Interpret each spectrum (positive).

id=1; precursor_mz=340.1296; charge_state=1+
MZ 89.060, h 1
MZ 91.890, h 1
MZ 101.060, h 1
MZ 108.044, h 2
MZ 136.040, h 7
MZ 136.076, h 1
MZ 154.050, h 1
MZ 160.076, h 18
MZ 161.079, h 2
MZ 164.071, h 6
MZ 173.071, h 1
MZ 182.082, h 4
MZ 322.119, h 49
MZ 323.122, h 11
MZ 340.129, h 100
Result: Ion C18H18N3O4+, likely [M+H]+ of C18H17N3O4; structure open. RT = 176 s.
Peak assignments: m/z 108.044 C6H6NO+; m/z 136.040 C7H6NO2+; m/z 160.076 C10H10NO+; m/z 164.071 C9H10NO2+; m/z 182.082 C9H12NO3+; m/z 322.119 C18H16N3O3+ (H2O lost); m/z 340.129 C18H18N3O4+ precursor

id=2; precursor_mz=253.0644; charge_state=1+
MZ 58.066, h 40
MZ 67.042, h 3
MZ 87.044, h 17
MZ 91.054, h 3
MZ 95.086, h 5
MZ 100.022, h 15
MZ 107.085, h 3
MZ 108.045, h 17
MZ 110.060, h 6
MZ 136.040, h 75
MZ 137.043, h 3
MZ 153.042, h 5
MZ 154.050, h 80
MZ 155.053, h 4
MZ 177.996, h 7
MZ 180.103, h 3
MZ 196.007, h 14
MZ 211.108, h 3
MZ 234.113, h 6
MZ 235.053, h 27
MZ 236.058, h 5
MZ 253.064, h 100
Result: Ion C11H13N2O3S+, likely [M+H]+ of C11H12N2O3S; structure open. RT = 177 s.
Peak assignments: m/z 58.066 C3H8N+; m/z 87.044 C4H7O2+; m/z 95.086 C7H11+; m/z 100.022 C4H6NS+; m/z 108.045 C6H6NO+; m/z 110.060 C6H8NO+; m/z 136.040 C7H6NO2+; m/z 154.050 C7H8NO3+ (C4H5NS lost); m/z 196.007 C8H6NO3S+ (C3H7N lost); m/z 235.053 C11H11N2O2S+ (H2O lost); m/z 253.064 C11H13N2O3S+ precursor
Candidates for C11H12N2O3S [M+H]+, with the chance of each: 4-hydroxy-3-(prop-2-enylcarbamothioylamino)benzoic acid, C=CCNC(=S)Nc1cc(C(=O)O)ccc1O, p=0.45; 2-hydroxy-5-(prop-2-enylcarbamothioylamino)benzoic acid, C=CCNC(=S)Nc1ccc(O)c(C(=O)O)c1, p=0.16; C=CCNC(=S)Nc1cccc(C(=O)O)c1O (in silico), p=0.04; not listed, p=0.35

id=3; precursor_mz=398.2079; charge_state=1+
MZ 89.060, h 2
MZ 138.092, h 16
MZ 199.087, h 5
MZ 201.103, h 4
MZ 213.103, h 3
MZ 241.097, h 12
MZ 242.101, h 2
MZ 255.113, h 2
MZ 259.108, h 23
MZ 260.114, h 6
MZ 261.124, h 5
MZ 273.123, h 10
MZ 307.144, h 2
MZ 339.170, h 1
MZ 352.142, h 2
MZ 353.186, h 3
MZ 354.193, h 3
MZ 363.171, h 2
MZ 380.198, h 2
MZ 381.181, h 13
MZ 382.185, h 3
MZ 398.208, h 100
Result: Ion C22H28N3O4+, likely [M+H]+ of C22H27N3O4; structure open. RT = 178 s.
Peak assignments: m/z 138.092 C8H12NO+; m/z 199.087 C12H11N2O+; m/z 201.103 C12H13N2O+; m/z 213.103 C13H13N2O+; m/z 241.097 C14H13N2O2+; m/z 255.113 C15H15N2O2+; m/z 259.108 C14H15N2O3+; m/z 261.124 C14H17N2O3+; m/z 273.123 C15H17N2O3+; m/z 307.144 C19H19N2O2+ (C3H9NO2 lost); m/z 339.170 C20H23N2O3+ (C2H5NO lost); m/z 353.186 C21H25N2O3+ (CH3NO lost); m/z 354.193 C21H26N2O3+•; m/z 363.171 C22H23N2O3+ (H2O + NH3 lost); m/z 380.198 C22H26N3O3+ (H2O lost); m/z 381.181 C22H25N2O4+ (NH3 lost); m/z 398.208 C22H28N3O4+ precursor

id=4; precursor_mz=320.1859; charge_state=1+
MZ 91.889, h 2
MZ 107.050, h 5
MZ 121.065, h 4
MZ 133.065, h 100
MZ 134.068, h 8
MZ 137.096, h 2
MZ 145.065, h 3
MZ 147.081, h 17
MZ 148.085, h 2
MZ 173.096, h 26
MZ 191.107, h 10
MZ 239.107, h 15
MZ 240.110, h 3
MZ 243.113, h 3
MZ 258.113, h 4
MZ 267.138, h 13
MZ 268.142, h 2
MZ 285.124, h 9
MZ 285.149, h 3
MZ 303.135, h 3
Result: Ion C18H26NO4+, likely [M+NH4]+ of C18H22O4; structure open. RT = 179 s.
Peak assignments: m/z 107.050 C7H7O+; m/z 121.065 C8H9O+; m/z 133.065 C9H9O+; m/z 147.081 C10H11O+; m/z 173.096 C12H13O+; m/z 191.107 C12H15O2+; m/z 239.107 C16H15O2+ (C2H11NO2 lost); m/z 258.113 C15H16NO3+ (C3H10O lost); m/z 267.138 C18H19O2+ (2 H2O + NH3 lost)
Candidates for C18H22O4 [M+NH4]+, with the chance of each: Enterodiol, OCC(Cc1cccc(O)c1)C(CO)Cc1cccc(O)c1, p=0.30; 1,6-bis(4-hydroxyphenyl)hexane-1,6-diol, Oc1ccc(C(O)CCCCC(O)c2ccc(O)cc2)cc1, p=0.04; not listed, p=0.66

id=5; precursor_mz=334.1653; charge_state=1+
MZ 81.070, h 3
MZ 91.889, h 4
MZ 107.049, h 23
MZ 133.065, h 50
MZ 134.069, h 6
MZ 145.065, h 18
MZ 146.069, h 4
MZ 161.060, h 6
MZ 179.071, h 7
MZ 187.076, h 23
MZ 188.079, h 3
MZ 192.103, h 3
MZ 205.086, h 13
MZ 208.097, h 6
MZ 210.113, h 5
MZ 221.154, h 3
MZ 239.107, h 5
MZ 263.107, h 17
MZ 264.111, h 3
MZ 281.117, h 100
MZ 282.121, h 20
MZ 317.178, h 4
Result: Ion C18H24NO5+, likely [M+NH4]+ of C18H20O5; structure open. RT = 183 s.
Peak assignments: m/z 107.049 C7H7O+; m/z 133.065 C9H9O+; m/z 145.065 C10H9O+; m/z 161.060 C10H9O2+; m/z 179.071 C10H11O3+; m/z 187.076 C12H11O2+; m/z 205.086 C12H13O3+; m/z 208.097 C11H14NO3+; m/z 210.113 C11H16NO3+; m/z 239.107 C16H15O2+ (C2H9NO3 lost); m/z 263.107 C18H15O2+ (H9NO3 lost); m/z 281.117 C18H17O3+ (2 H2O + NH3 lost)

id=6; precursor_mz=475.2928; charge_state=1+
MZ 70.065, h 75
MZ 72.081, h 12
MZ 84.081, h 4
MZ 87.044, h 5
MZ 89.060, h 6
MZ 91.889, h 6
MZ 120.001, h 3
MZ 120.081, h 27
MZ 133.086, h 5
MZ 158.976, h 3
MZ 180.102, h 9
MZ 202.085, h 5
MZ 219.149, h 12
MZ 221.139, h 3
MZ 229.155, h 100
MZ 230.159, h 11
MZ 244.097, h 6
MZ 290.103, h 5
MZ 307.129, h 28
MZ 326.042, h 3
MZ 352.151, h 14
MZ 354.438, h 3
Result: Ion C25H39N4O5+, likely [M+H]+ of C25H38N4O5; structure open. Likely class: Polypeptides. RT = 184 s.
Peak assignments: m/z 70.065 C4H8N+; m/z 72.081 C4H10N+; m/z 84.081 C5H10N+; m/z 87.044 C4H7O2+; m/z 120.081 C8H10N+; m/z 180.102 C10H14NO2+; m/z 219.149 C13H19N2O+; m/z 229.155 C11H21N2O3+; m/z 244.097 C14H14NO3+; m/z 290.103 C15H16NO5+; m/z 307.129 C15H19N2O5+
Candidates for C25H38N4O5 [M+H]+, with the chance of each: CCC(C)C(NC(=O)C1CCCN1C(=O)C(Cc1ccccc1)NC(=O)C(N)C(C)C)C(=O)O (in silico), p=0.08; CC(C)CC(NC(=O)C1CCCN1C(=O)C(Cc1ccccc1)NC(=O)C(N)C(C)C)C(=O)O (in silico), p=0.07; not listed, p=0.85

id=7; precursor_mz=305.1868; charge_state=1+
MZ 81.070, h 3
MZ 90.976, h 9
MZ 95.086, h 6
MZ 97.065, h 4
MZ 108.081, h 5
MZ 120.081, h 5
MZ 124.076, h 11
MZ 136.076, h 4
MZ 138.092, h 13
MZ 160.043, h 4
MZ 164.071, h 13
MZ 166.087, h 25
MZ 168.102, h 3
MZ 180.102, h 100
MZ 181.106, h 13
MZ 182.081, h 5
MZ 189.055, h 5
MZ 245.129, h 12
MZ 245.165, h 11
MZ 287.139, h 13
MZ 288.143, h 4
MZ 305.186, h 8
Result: The ion is C17H25N2O3+. RT = 186 s.
Peak assignments: m/z 95.086 C7H11+; m/z 108.081 C7H10N+; m/z 120.081 C8H10N+; m/z 124.076 C7H10NO+; m/z 136.076 C8H10NO+; m/z 138.092 C8H12NO+; m/z 164.071 C9H10NO2+; m/z 166.087 C9H12NO2+; m/z 180.102 C10H14NO2+; m/z 182.081 C9H12NO3+; m/z 189.055 C11H9O3+; m/z 245.129 C14H17N2O2+ (C3H8O lost); m/z 245.165 C15H21N2O+ (C2H4O2 lost); m/z 305.186 C17H25N2O3+ precursor

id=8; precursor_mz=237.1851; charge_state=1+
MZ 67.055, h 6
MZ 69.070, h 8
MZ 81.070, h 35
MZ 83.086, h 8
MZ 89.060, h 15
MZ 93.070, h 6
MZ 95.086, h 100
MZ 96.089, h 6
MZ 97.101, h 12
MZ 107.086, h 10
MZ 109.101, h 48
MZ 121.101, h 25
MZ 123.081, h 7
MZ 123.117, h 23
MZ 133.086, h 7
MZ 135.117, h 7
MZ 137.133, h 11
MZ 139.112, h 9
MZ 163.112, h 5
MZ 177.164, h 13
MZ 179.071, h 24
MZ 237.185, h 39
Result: The ion is C15H25O2+. RT = 189 s.
Peak assignments: m/z 67.055 C5H7+; m/z 69.070 C5H9+; m/z 81.070 C6H9+; m/z 83.086 C6H11+; m/z 93.070 C7H9+; m/z 95.086 C7H11+; m/z 97.101 C7H13+; m/z 107.086 C8H11+; m/z 109.101 C8H13+; m/z 121.101 C9H13+; m/z 123.081 C8H11O+; m/z 123.117 C9H15+; m/z 135.117 C10H15+; m/z 137.133 C10H17+; m/z 139.112 C9H15O+ (C6H10O lost); m/z 163.112 C11H15O+ (C4H10O lost); m/z 177.164 C13H21+ (C2H4O2 lost); m/z 237.185 C15H25O2+ precursor

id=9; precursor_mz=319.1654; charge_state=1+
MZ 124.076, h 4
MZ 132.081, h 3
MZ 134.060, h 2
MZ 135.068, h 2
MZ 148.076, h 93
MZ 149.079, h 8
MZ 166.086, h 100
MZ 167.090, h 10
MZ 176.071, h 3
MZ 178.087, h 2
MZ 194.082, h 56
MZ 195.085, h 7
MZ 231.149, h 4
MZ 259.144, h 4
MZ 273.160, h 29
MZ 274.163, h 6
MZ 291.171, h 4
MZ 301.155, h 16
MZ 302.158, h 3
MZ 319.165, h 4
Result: Ion C17H23N2O4+, likely [M+H]+ of C17H22N2O4; structure open. RT = 193 s.
Peak assignments: m/z 124.076 C7H10NO+; m/z 148.076 C9H10NO+; m/z 166.086 C9H12NO2+; m/z 194.082 C10H12NO3+; m/z 231.149 C14H19N2O+ (C3H4O3 lost); m/z 259.144 C15H19N2O2+ (C2H4O2 lost); m/z 273.160 C16H21N2O2+ (CH2O2 lost); m/z 291.171 C16H23N2O3+ (CO lost); m/z 301.155 C17H21N2O3+ (H2O lost); m/z 319.165 C17H23N2O4+ precursor

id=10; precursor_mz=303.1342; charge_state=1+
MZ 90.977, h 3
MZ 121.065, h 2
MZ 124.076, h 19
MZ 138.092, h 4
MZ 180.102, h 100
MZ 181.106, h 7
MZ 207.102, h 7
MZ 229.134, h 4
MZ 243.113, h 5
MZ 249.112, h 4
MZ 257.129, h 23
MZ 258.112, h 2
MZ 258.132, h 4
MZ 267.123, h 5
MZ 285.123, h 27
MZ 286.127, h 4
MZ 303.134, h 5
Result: Ion C16H19N2O4+, likely [M+H]+ of C16H18N2O4; structure open. RT = 196 s.
Peak assignments: m/z 124.076 C7H10NO+; m/z 180.102 C10H14NO2+; m/z 207.102 C12H15O3+ (C4H4N2O lost); m/z 229.134 C14H17N2O+ (C2H2O3 lost); m/z 243.113 C14H15N2O2+ (C2H4O2 lost); m/z 257.129 C15H17N2O2+ (CH2O2 lost); m/z 285.123 C16H17N2O3+ (H2O lost); m/z 303.134 C16H19N2O4+ precursor
Candidates for C16H18N2O4 [M+H]+, with the chance of each: C=CC1=C(C)C(=CC2=C(C)C(CCC(=O)O)C(=O)N2)NC1=O, p=0.17; not listed, p=0.83

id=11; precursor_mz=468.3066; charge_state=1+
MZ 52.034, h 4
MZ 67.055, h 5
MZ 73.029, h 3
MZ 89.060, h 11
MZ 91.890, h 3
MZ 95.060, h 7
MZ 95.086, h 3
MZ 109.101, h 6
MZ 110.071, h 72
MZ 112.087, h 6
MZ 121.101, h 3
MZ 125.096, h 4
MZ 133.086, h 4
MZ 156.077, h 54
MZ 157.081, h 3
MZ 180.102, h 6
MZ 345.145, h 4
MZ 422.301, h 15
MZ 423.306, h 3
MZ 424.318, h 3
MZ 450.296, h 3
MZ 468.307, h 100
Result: Ion C24H42N3O6+, likely [M+H]+ of C24H41N3O6; structure open. RT = 198 s.
Peak assignments: m/z 67.055 C5H7+; m/z 73.029 C3H5O2+; m/z 95.060 C5H7N2+; m/z 109.101 C8H13+; m/z 110.071 C5H8N3+; m/z 112.087 C5H10N3+; m/z 121.101 C9H13+; m/z 125.096 C8H13O+; m/z 156.077 C6H10N3O2+; m/z 180.102 C10H14NO2+; m/z 422.301 C23H40N3O4+ (CH2O2 lost); m/z 468.307 C24H42N3O6+ precursor

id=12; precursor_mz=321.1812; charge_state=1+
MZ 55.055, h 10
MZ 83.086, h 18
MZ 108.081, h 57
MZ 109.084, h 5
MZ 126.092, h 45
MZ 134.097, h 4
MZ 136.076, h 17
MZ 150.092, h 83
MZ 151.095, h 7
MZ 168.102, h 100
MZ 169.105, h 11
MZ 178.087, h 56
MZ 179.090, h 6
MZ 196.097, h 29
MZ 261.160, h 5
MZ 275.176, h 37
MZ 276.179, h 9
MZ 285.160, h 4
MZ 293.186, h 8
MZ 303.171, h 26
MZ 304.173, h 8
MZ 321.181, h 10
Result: Ion C17H25N2O4+, likely [M+H]+ of C17H24N2O4; structure open. RT = 199 s.
Peak assignments: m/z 55.055 C4H7+; m/z 83.086 C6H11+; m/z 108.081 C7H10N+; m/z 126.092 C7H12NO+; m/z 134.097 C9H12N+; m/z 136.076 C8H10NO+; m/z 150.092 C9H12NO+; m/z 168.102 C9H14NO2+; m/z 178.087 C10H12NO2+; m/z 196.097 C10H14NO3+; m/z 261.160 C15H21N2O2+ (C2H4O2 lost); m/z 275.176 C16H23N2O2+ (CH2O2 lost); m/z 285.160 C17H21N2O2+ (2 H2O lost); m/z 293.186 C16H25N2O3+ (CO lost); m/z 303.171 C17H23N2O3+ (H2O lost); m/z 321.181 C17H25N2O4+ precursor

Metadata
Source: Homo sapiens
MS platform: Q Exactive
Preparation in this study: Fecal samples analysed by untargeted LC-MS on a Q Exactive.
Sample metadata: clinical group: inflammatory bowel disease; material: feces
Dataset: IBD Stool Samples Metabolomics
Keywords: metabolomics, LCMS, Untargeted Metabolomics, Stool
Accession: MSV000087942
